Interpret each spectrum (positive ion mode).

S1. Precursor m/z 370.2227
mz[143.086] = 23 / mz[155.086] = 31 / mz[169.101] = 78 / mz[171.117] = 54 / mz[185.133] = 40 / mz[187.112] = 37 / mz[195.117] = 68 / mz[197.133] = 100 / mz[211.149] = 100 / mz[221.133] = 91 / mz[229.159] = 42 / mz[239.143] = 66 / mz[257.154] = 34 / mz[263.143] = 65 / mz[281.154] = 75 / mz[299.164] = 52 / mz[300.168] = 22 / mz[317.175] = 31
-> Likely formula C19H28O6 ([M+NH4]+, ion C19H32NO6+). Estimated probability 0.90. It comes off at 3.1 min.
Assigned peaks: m/z 143.086 C11H11+; m/z 155.086 C12H11+; m/z 169.101 C13H13+; m/z 171.117 C13H15+; m/z 185.133 C14H17+; m/z 187.112 C13H15O+; m/z 195.117 C15H15+; m/z 197.133 C15H17+; m/z 211.149 C16H19+; m/z 221.133 C17H17+; m/z 229.159 C16H21O+; m/z 239.143 C17H19O+; m/z 257.154 C17H21O2+; m/z 281.154 C19H21O2+; m/z 299.164 C19H23O3+; m/z 317.175 C19H25O4+

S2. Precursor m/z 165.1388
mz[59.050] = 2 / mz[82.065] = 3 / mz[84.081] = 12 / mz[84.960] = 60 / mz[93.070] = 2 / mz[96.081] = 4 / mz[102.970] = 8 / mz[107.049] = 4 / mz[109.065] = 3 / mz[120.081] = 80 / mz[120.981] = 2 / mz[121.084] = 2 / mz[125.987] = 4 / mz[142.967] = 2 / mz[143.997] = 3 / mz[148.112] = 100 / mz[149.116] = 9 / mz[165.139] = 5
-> Ion formula C10H17N2+; adduct and structure open. Estimated probability 0.99. It comes off at 0.8 min.
Chance of each structure for C10H16N2 [M+H]+: 2-(1-methylpyrrol-2-yl)piperidine, Cn1cccc1C1CCCCN1 (14%); other (86%)
Assigned peaks: m/z 84.081 C5H10N+; m/z 120.081 C8H10N+; m/z 148.112 C10H14N+; m/z 165.139 C10H17N2+ (precursor)

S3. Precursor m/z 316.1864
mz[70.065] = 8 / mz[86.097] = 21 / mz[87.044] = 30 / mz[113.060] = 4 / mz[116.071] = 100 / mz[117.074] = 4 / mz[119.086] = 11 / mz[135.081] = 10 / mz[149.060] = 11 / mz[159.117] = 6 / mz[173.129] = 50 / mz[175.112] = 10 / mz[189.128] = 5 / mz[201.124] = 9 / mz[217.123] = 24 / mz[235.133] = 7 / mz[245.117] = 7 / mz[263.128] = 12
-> Likely formula C14H25N3O5 ([M+H]+, ion C14H26N3O5+). Estimated probability 1.00. It comes off at 1.8 min.
Chance of each structure for C14H25N3O5 [M+H]+: Ser-Ile-Pro, CCC(C)C(NC(=O)C(N)CO)C(=O)N1CCCC1C(=O)O (44%); Ser-Leu-Pro, CC(C)CC(NC(=O)C(N)CO)C(=O)N1CCCC1C(=O)O (7%); other (49%)
Assigned peaks: m/z 70.065 C4H8N+; m/z 86.097 C5H12N+; m/z 87.044 C4H7O2+; m/z 113.060 C6H9O2+; m/z 116.071 C5H10NO2+; m/z 119.086 C9H11+; m/z 135.081 C9H11O+; m/z 149.060 C9H9O2+; m/z 159.117 C12H15+; m/z 173.129 C8H17N2O2+; m/z 175.112 C12H15O+; m/z 189.128 C13H17O+; m/z 201.124 C9H17N2O3+

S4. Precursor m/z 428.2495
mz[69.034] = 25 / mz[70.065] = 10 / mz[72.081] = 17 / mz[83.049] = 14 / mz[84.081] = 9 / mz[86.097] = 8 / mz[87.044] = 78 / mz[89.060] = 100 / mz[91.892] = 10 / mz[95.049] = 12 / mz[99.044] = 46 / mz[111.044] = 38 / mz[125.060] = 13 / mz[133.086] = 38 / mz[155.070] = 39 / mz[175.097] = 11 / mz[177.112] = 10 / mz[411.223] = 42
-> Ion formula C18H38NO10+; adduct and structure open. Estimated probability 0.94. It comes off at 2.4 min.
Assigned peaks: m/z 69.034 C4H5O+; m/z 83.049 C5H7O+; m/z 87.044 C4H7O2+; m/z 89.060 C4H9O2+; m/z 95.049 C6H7O+; m/z 99.044 C5H7O2+; m/z 111.044 C6H7O2+; m/z 125.060 C7H9O2+; m/z 133.086 C6H13O3+; m/z 155.070 C8H11O3+; m/z 175.097 C8H15O4+; m/z 177.112 C8H17O4+; m/z 411.223 C18H35O10+

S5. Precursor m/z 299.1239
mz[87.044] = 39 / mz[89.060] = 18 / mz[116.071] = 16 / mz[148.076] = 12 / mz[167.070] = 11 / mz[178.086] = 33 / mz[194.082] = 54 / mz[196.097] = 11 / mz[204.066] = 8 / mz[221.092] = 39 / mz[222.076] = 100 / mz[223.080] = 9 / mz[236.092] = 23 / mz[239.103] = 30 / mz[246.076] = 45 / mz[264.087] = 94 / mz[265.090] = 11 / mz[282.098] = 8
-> Tentative composition C13H19N2O6+. Estimated probability 0.74. It comes off at 1.0 min.
Chance of each structure for C13H15NO6 [M+NH4]+: O=C(O)CCc1cc(O)c2n(c1=O)C(C(=O)O)CCC2 (16%); other (84%)
Assigned peaks: m/z 87.044 C4H7O2+; m/z 89.060 C4H9O2+; m/z 116.071 C5H10NO2+; m/z 148.076 C9H10NO+; m/z 167.070 C9H11O3+; m/z 178.086 C10H12NO2+; m/z 194.082 C10H12NO3+; m/z 196.097 C10H14NO3+; m/z 204.066 C11H10NO3+; m/z 221.092 C11H13N2O3+; m/z 222.076 C11H12NO4+; m/z 236.092 C12H14NO4+; m/z 239.103 C11H15N2O4+; m/z 246.076 C13H12NO4+; m/z 264.087 C13H14NO5+; m/z 282.098 C13H16NO6+

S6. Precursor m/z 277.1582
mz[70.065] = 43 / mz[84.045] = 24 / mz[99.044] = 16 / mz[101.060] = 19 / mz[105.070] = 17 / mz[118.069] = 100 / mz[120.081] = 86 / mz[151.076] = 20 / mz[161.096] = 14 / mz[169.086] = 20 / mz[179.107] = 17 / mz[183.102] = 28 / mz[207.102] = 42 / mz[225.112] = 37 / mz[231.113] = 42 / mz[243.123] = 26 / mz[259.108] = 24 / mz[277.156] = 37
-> Likely formula C12H24N2O3S ([M+H]+, ion C12H25N2O3S+). Likely class: Carboxylic acids and derivatives. Estimated probability 0.97. It comes off at 2.2 min.
Assigned peaks: m/z 70.065 C4H8N+; m/z 84.045 C4H6NO+; m/z 99.044 C5H7O2+; m/z 101.060 C5H9O2+; m/z 105.070 C8H9+; m/z 118.069 C5H12NS+; m/z 120.081 C8H10N+; m/z 151.076 C9H11O2+; m/z 161.096 C11H13O+; m/z 169.086 C9H13O3+; m/z 179.107 C11H15O2+; m/z 183.102 C10H15O3+; m/z 277.156 C12H25N2O3S+ (precursor)

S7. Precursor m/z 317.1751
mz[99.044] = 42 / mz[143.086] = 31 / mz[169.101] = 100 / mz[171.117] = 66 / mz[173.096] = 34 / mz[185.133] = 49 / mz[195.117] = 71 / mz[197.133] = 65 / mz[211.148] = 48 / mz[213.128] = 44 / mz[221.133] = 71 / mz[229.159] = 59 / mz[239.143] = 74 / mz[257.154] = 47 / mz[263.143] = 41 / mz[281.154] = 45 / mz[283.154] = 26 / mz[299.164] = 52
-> Ion formula C19H25O4+; adduct and structure open. Estimated probability 1.00. It comes off at 3.0 min.
Assigned peaks: m/z 99.044 C5H7O2+; m/z 143.086 C11H11+; m/z 169.101 C13H13+; m/z 171.117 C13H15+; m/z 173.096 C12H13O+; m/z 185.133 C14H17+; m/z 195.117 C15H15+; m/z 197.133 C15H17+; m/z 211.148 C16H19+; m/z 213.128 C15H17O+; m/z 221.133 C17H17+; m/z 229.159 C16H21O+; m/z 239.143 C17H19O+; m/z 257.154 C17H21O2+; m/z 263.143 C19H19O+; m/z 281.154 C19H21O2+; m/z 299.164 C19H23O3+

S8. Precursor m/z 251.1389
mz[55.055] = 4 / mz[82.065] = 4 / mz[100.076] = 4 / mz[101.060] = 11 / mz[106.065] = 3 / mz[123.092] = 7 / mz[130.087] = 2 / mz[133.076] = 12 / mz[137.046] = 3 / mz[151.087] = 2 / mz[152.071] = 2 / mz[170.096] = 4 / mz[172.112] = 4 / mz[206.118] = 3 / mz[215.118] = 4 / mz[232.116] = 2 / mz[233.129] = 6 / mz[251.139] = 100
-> Likely formula C13H18N2O3 ([M+H]+, ion C13H19N2O3+). Estimated probability 0.74. It comes off at 1.5 min.
Assigned peaks: m/z 55.055 C4H7+; m/z 82.065 C5H8N+; m/z 100.076 C5H10NO+; m/z 101.060 C5H9O2+; m/z 106.065 C7H8N+; m/z 123.092 C7H11N2+; m/z 130.087 C6H12NO2+; m/z 133.076 C8H9N2+; m/z 151.087 C8H11N2O+; m/z 152.071 C8H10NO2+; m/z 170.096 C12H12N+; m/z 172.112 C12H14N+; m/z 206.118 C12H16NO2+; m/z 215.118 C13H15N2O+; m/z 233.129 C13H17N2O2+; m/z 251.139 C13H19N2O3+ (precursor)

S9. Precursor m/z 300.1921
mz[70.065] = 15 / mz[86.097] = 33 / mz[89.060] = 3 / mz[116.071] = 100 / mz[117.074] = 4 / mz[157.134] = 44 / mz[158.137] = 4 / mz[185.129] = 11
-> Likely formula C14H25N3O4 ([M+H]+, ion C14H26N3O4+). Estimated probability 1.00. It comes off at 1.5 min.
Chance of each structure for C14H25N3O4 [M+H]+: Ala-Ile-Pro, CCC(C)C(NC(=O)C(C)N)C(=O)N1CCCC1C(=O)O (11%); Ala-Leu-Pro, CC(C)CC(NC(=O)C(C)N)C(=O)N1CCCC1C(=O)O (9%); other (80%)
Assigned peaks: m/z 70.065 C4H8N+; m/z 86.097 C5H12N+; m/z 116.071 C5H10NO2+; m/z 157.134 C8H17N2O+; m/z 185.129 C9H17N2O2+

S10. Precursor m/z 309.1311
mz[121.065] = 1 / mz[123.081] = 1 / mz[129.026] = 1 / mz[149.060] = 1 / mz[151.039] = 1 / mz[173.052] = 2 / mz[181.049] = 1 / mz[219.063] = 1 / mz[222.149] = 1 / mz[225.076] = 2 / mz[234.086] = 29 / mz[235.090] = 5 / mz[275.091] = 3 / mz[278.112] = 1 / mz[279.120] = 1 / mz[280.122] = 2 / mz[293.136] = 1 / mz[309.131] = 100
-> Likely formula C14H22O6 ([M+Na]+, ion C14H22NaO6+). Likely class: Benzene and substituted derivatives. Estimated probability 1.00. It comes off at 2.6 min.
Chance of each structure for C14H22O6 [M+Na]+: COc1cc(CCCO)cc(OC)c1OC(CO)CO (31%); other (69%)
Assigned peaks: m/z 151.039 C8H7O3+; m/z 225.076 C11H13O5+; m/z 234.086 C11H15NaO4+•; m/z 279.120 C13H20NaO5+; m/z 309.131 C14H22NaO6+ (precursor)

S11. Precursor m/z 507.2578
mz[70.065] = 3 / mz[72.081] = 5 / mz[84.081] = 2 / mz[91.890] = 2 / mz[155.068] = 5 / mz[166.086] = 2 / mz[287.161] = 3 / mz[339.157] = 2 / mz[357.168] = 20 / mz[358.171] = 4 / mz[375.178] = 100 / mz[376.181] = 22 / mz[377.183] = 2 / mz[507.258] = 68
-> Unassigned. It comes off at 2.6 min.

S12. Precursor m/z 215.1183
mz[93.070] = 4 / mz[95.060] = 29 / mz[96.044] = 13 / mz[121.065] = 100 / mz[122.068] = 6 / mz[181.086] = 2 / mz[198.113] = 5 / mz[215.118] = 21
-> Likely formula C13H14N2O ([M+H]+, ion C13H15N2O+). Estimated probability 0.97. It comes off at 0.9 min.
Assigned peaks: m/z 95.060 C5H7N2+; m/z 96.044 C5H6NO+; m/z 121.065 C8H9O+; m/z 215.118 C13H15N2O+ (precursor)

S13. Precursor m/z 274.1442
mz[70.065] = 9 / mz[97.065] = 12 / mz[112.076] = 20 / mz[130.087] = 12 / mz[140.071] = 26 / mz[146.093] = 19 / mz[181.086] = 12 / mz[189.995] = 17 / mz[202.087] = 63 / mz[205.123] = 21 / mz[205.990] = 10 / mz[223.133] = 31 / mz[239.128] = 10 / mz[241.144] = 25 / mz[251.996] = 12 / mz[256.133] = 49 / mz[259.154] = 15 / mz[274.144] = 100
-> Ion formula C16H20NO3+; adduct and structure open. Estimated probability 0.99. It comes off at 2.5 min.
Chance of each structure: Edulinine, COc1c(CC(O)C(C)(C)O)c(=O)n(C)c2ccccc12 as [M+H-H2O]+ (7%); Orijanone, COc1c(CC(=O)C(C)C)c(=O)n(C)c2ccccc12 as [M+H]+ (5%); COc1c2c(nc3c(C)cccc13)OC(C(C)(C)O)C2 as [M+H]+ (in silico) (3%); other (85%)
Assigned peaks: m/z 70.065 C4H8N+; m/z 97.065 C6H9O+; m/z 112.076 C6H10NO+; m/z 130.087 C6H12NO2+; m/z 140.071 C7H10NO2+; m/z 181.086 C10H13O3+; m/z 202.087 C12H12NO2+; m/z 205.123 C13H17O2+; m/z 256.133 C16H18NO2+; m/z 274.144 C16H20NO3+ (precursor)

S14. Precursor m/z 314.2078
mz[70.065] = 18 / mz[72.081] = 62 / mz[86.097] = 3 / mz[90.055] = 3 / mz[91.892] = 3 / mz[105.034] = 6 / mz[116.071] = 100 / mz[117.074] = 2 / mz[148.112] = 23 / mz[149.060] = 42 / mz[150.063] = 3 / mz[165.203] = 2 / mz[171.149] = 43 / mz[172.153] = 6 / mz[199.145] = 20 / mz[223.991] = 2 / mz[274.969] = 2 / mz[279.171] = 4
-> Likely formula C15H27N3O4 ([M+H]+, ion C15H28N3O4+). Likely class: Carboxylic acids and derivatives. Estimated probability 0.98. It comes off at 1.0 min.
Chance of each structure for C15H27N3O4 [M+H]+: Val-Val-Pro, CC(C)C(N)C(=O)NC(C(=O)N1CCCC1C(=O)O)C(C)C (49%); other (51%)
Assigned peaks: m/z 70.065 C4H8N+; m/z 72.081 C4H10N+; m/z 105.034 C7H5O+; m/z 116.071 C5H10NO2+; m/z 148.112 C10H14N+; m/z 149.060 C9H9O2+; m/z 171.149 C9H19N2O+; m/z 199.145 C10H19N2O2+

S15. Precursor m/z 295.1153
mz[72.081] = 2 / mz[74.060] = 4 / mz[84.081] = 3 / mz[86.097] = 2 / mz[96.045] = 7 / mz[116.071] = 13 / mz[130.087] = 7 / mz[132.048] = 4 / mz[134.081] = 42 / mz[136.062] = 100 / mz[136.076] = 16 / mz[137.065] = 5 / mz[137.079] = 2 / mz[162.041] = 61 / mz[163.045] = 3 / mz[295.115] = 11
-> Likely formula C11H14N6O4 ([M+H]+, ion C11H15N6O4+). Estimated probability 0.97. It comes off at 2.1 min.
Chance of each structure for C11H14N6O4 [M+H]+: COC(=O)C(NC(=O)Nc1ncnc2nc[nH]c12)C(C)O (in silico) (21%); other (79%)
Assigned peaks: m/z 96.045 C5H6NO+; m/z 116.071 C5H10NO2+; m/z 130.087 C6H12NO2+; m/z 134.081 C5H12NO3+; m/z 136.062 C5H6N5+; m/z 136.076 C8H10NO+; m/z 162.041 C6H4N5O+; m/z 295.115 C11H15N6O4+ (precursor)

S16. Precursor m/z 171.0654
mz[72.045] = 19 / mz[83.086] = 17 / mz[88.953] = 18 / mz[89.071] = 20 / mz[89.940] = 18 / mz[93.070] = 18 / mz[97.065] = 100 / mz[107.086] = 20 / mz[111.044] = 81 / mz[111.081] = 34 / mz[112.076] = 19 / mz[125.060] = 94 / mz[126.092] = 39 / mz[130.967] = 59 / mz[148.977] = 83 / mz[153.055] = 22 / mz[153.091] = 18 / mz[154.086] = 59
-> Likely formula C8H10O4 ([M+H]+, ion C8H11O4+). Estimated probability 0.90. It comes off at 1.0 min.
Assigned peaks: m/z 83.086 C6H11+; m/z 93.070 C7H9+; m/z 97.065 C6H9O+; m/z 111.044 C6H7O2+; m/z 125.060 C7H9O2+; m/z 153.055 C8H9O3+

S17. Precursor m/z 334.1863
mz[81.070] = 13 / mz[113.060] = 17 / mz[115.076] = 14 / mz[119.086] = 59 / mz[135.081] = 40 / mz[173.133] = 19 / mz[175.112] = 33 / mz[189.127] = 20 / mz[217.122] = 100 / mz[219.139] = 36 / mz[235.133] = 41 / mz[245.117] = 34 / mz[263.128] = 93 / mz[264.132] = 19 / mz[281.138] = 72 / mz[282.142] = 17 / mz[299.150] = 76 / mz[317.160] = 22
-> Likely formula C15H24O7 ([M+NH4]+, ion C15H28NO7+). Estimated probability 0.98. It comes off at 1.8 min.
Assigned peaks: m/z 81.070 C6H9+; m/z 113.060 C6H9O2+; m/z 115.076 C6H11O2+; m/z 119.086 C9H11+; m/z 135.081 C9H11O+; m/z 173.133 C13H17+; m/z 175.112 C12H15O+; m/z 189.127 C13H17O+; m/z 217.122 C14H17O2+; m/z 219.139 C14H19O2+; m/z 235.133 C14H19O3+; m/z 245.117 C15H17O3+; m/z 263.128 C15H19O4+; m/z 281.138 C15H21O5+; m/z 299.150 C15H23O6+; m/z 317.160 C15H25O7+

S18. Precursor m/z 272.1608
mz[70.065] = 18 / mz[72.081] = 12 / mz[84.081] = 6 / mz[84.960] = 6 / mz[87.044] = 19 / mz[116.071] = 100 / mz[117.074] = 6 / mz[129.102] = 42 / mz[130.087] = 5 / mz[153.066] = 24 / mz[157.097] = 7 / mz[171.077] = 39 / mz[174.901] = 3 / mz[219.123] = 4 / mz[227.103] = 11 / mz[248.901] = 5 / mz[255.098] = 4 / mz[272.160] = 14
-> Likely formula C12H21N3O4 ([M+H]+, ion C12H22N3O4+). Likely class: Carboxylic acids and derivatives. Estimated probability 0.96. It comes off at 0.7 min.
Chance of each structure for C12H21N3O4 [M+H]+: Gly-Val-Pro, CC(C)C(NC(=O)CN)C(=O)N1CCCC1C(=O)O (13%); CCC(C)C(NC(N)=O)C(=O)N1CCCC1C(=O)O (in silico) (4%); other (83%)
Assigned peaks: m/z 70.065 C4H8N+; m/z 72.081 C4H10N+; m/z 84.081 C5H10N+; m/z 87.044 C4H7O2+; m/z 116.071 C5H10NO2+; m/z 129.102 C6H13N2O+; m/z 130.087 C6H12NO2+; m/z 153.066 C7H9N2O2+; m/z 157.097 C7H13N2O2+; m/z 171.077 C7H11N2O3+; m/z 227.103 C10H15N2O4+; m/z 272.160 C12H22N3O4+ (precursor)

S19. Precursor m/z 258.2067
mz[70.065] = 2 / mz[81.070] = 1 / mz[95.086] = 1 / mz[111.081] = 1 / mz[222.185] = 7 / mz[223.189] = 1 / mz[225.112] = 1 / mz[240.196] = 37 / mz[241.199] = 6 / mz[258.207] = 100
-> Likely formula C14H27NO3 ([M+H]+, ion C14H28NO3+). Estimated probability 0.95. It comes off at 2.6 min.
Chance of each structure for C14H27NO3 [M+H]+: CC1NC(CCCCCCCC(=O)O)CCC1O (21%); other (79%)
Assigned peaks: m/z 70.065 C4H8N+; m/z 95.086 C7H11+; m/z 222.185 C14H24NO+; m/z 240.196 C14H26NO2+; m/z 258.207 C14H28NO3+ (precursor)

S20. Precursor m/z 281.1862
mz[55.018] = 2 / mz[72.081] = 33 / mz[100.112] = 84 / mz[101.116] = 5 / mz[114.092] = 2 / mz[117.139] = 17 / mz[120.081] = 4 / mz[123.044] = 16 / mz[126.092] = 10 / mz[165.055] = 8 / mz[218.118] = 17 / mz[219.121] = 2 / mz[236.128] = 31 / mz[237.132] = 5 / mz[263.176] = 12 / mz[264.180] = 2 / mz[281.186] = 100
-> Likely formula C15H24N2O3 ([M+H]+, ion C15H25N2O3+). Likely class: Phenols. Estimated probability 0.93. It comes off at 0.7 min.
Assigned peaks: m/z 72.081 C4H10N+; m/z 100.112 C6H14N+; m/z 117.139 C6H17N2+; m/z 120.081 C8H10N+; m/z 123.044 C7H7O2+; m/z 126.092 C7H12NO+; m/z 165.055 C9H9O3+; m/z 218.118 C13H16NO2+; m/z 236.128 C13H18NO3+; m/z 263.176 C15H23N2O2+; m/z 281.186 C15H25N2O3+ (precursor)

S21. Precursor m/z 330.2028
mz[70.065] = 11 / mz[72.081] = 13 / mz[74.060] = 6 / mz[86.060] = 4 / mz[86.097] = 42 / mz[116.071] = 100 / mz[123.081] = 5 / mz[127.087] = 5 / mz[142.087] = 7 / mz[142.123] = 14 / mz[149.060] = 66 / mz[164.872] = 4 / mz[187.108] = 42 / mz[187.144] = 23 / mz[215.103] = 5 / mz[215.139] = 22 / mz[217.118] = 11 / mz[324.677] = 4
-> Likely formula C15H27N3O5 ([M+H]+, ion C15H28N3O5+). Estimated probability 0.96. It comes off at 1.1 min.
Chance of each structure for C15H27N3O5 [M+H]+: Thr-Ile-Pro, CCC(C)C(NC(=O)C(N)C(C)O)C(=O)N1CCCC1C(=O)O (8%); Thr-Leu-Pro, CC(C)CC(NC(=O)C(N)C(C)O)C(=O)N1CCCC1C(=O)O (4%); other (88%)
Assigned peaks: m/z 70.065 C4H8N+; m/z 72.081 C4H10N+; m/z 74.060 C3H8NO+; m/z 86.097 C5H12N+; m/z 116.071 C5H10NO2+; m/z 123.081 C8H11O+; m/z 127.087 C6H11N2O+; m/z 142.087 C7H12NO2+; m/z 142.123 C8H16NO+; m/z 149.060 C9H9O2+; m/z 187.108 C8H15N2O3+; m/z 187.144 C9H19N2O2+; m/z 215.103 C9H15N2O4+; m/z 215.139 C10H19N2O3+; m/z 217.118 C9H17N2O4+

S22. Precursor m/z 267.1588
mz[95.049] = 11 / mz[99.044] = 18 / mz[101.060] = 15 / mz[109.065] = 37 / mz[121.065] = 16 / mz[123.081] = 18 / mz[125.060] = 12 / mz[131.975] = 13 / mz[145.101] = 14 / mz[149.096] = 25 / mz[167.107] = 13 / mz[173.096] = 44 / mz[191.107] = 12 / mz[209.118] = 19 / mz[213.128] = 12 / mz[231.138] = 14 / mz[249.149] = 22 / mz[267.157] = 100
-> Not annotated. It comes off at 2.4 min.

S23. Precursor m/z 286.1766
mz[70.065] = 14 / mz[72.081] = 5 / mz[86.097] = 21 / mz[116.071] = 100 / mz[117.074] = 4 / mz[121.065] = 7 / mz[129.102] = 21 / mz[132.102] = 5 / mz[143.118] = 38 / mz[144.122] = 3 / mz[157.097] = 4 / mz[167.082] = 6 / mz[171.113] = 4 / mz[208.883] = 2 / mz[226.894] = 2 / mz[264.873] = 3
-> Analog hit: Leucylproline | CC(C)CC(N)C(=O)N1CCCC1C(=O)O | [M+H]+ | delta +57.0215 | +C2H3NO. (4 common, 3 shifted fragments) So [M+H]+ of C13H23N3O4. Treat the relationship as a lead only. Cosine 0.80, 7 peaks. It comes off at 2.0 min.
Assigned peaks: m/z 70.065 C4H8N+; m/z 72.081 C4H10N+; m/z 86.097 C5H12N+; m/z 116.071 C5H10NO2+; m/z 129.102 C6H13N2O+; m/z 132.102 C6H14NO2+; m/z 143.118 C7H15N2O+

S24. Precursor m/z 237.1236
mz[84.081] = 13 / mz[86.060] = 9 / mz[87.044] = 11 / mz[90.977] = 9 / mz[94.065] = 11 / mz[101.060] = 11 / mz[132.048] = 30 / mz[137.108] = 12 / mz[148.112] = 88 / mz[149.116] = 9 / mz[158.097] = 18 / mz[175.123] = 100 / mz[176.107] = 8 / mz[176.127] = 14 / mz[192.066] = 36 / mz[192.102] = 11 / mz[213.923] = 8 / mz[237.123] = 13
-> Ion formula C12H17N2O3+; adduct and structure open. Estimated probability 0.98. It comes off at 0.8 min.
Chance of each structure for C12H18N2O4 [M+H-H2O]+: pyrraline, NC(CCCCn1c(C=O)ccc1CO)C(=O)O (15%); other (85%)
Assigned peaks: m/z 84.081 C5H10N+; m/z 86.060 C4H8NO+; m/z 87.044 C4H7O2+; m/z 94.065 C6H8N+; m/z 101.060 C5H9O2+; m/z 137.108 C8H13N2+; m/z 148.112 C10H14N+; m/z 158.097 C11H12N+; m/z 175.123 C11H15N2+; m/z 176.107 C11H14NO+; m/z 192.066 C10H10NO3+; m/z 192.102 C11H14NO2+; m/z 237.123 C12H17N2O3+ (precursor)

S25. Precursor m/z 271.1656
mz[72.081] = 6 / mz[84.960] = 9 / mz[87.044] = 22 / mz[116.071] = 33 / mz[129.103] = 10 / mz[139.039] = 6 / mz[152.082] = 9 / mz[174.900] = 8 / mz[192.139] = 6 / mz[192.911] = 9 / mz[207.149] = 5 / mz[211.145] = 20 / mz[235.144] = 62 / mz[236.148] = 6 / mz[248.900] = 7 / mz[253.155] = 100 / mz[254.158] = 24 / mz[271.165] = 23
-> Likely formula C13H22N2O4 ([M+H]+, ion C13H23N2O4+). Estimated probability 0.83. It comes off at 0.9 min.
Assigned peaks: m/z 72.081 C4H10N+; m/z 87.044 C4H7O2+; m/z 116.071 C5H10NO2+; m/z 129.103 C6H13N2O+; m/z 139.039 C7H7O3+; m/z 192.139 C12H18NO+; m/z 207.149 C12H19N2O+; m/z 211.145 C11H19N2O2+; m/z 235.144 C13H19N2O2+; m/z 253.155 C13H21N2O3+; m/z 271.165 C13H23N2O4+ (precursor)

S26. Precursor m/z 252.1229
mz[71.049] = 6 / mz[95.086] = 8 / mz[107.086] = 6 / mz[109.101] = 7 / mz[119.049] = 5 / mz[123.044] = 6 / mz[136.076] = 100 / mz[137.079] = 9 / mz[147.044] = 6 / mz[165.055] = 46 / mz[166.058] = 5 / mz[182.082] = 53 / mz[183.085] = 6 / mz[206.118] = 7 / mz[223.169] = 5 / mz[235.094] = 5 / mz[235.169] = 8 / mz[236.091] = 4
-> C13H17NO4, [M+H]+: Tyr-C4:0 or an isomer (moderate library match). CCCC(=O)NC(Cc1ccc(O)cc1)C(=O)O. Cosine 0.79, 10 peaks. It comes off at 2.6 min.
Assigned peaks: m/z 71.049 C4H7O+; m/z 119.049 C8H7O+; m/z 123.044 C7H7O2+; m/z 136.076 C8H10NO+; m/z 147.044 C9H7O2+; m/z 165.055 C9H9O3+; m/z 182.082 C9H12NO3+; m/z 206.118 C12H16NO2+

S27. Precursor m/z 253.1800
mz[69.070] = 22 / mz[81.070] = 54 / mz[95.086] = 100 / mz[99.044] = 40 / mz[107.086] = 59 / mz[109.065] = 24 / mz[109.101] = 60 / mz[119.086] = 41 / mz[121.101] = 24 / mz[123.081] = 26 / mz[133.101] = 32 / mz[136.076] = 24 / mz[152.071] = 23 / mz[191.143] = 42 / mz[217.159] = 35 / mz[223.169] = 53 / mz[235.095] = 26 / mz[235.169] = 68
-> Ion formula C15H25O3+; adduct and structure open. Estimated probability 1.00. It comes off at 2.5 min.
Assigned peaks: m/z 69.070 C5H9+; m/z 81.070 C6H9+; m/z 95.086 C7H11+; m/z 99.044 C5H7O2+; m/z 107.086 C8H11+; m/z 109.065 C7H9O+; m/z 109.101 C8H13+; m/z 119.086 C9H11+; m/z 121.101 C9H13+; m/z 123.081 C8H11O+; m/z 133.101 C10H13+; m/z 191.143 C13H19O+; m/z 217.159 C15H21O+; m/z 223.169 C14H23O2+; m/z 235.169 C15H23O2+

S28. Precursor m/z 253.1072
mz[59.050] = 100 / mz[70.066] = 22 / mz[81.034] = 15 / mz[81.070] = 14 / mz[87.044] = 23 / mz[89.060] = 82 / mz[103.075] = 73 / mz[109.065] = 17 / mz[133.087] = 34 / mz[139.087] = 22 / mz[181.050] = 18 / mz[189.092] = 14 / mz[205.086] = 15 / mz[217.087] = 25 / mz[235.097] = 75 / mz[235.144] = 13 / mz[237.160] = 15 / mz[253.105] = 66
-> Ion C13H17O5+; neutral C13H16O5, RDBE 6; structure open. It comes off at 2.2 min.
Assigned peaks: m/z 59.050 C3H7O+; m/z 81.034 C5H5O+; m/z 81.070 C6H9+; m/z 87.044 C4H7O2+; m/z 89.060 C4H9O2+; m/z 103.075 C5H11O2+; m/z 109.065 C7H9O+; m/z 133.087 C6H13O3+; m/z 181.050 C9H9O4+; m/z 189.092 C12H13O2+; m/z 205.086 C12H13O3+; m/z 217.087 C13H13O3+; m/z 235.097 C13H15O4+; m/z 253.105 C13H17O5+ (precursor)

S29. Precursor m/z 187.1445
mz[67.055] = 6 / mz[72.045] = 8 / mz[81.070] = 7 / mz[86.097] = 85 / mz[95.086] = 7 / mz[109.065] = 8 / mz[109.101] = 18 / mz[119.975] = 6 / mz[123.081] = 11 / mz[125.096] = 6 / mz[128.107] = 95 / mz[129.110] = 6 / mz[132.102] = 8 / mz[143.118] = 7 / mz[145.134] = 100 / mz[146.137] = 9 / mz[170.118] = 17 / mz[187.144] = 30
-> Ion formula C9H19N2O2+; adduct and structure open. Likely class: Carboxylic acids and derivatives. Estimated probability 1.00. It comes off at 0.8 min.
Assigned peaks: m/z 67.055 C5H7+; m/z 72.045 C3H6NO+; m/z 81.070 C6H9+; m/z 86.097 C5H12N+; m/z 95.086 C7H11+; m/z 109.065 C7H9O+; m/z 109.101 C8H13+; m/z 123.081 C8H11O+; m/z 125.096 C8H13O+; m/z 128.107 C7H14NO+; m/z 132.102 C6H14NO2+; m/z 143.118 C7H15N2O+; m/z 145.134 C7H17N2O+; m/z 170.118 C9H16NO2+; m/z 187.144 C9H19N2O2+ (precursor)

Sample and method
Organism or sample type: Homo sapiens
Acquired on: Q Exactive
Study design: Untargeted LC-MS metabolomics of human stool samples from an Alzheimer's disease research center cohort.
Run details: material: stool
Study: U19 Stanford ADRC Samples
Tags: metabolomics, stool samples
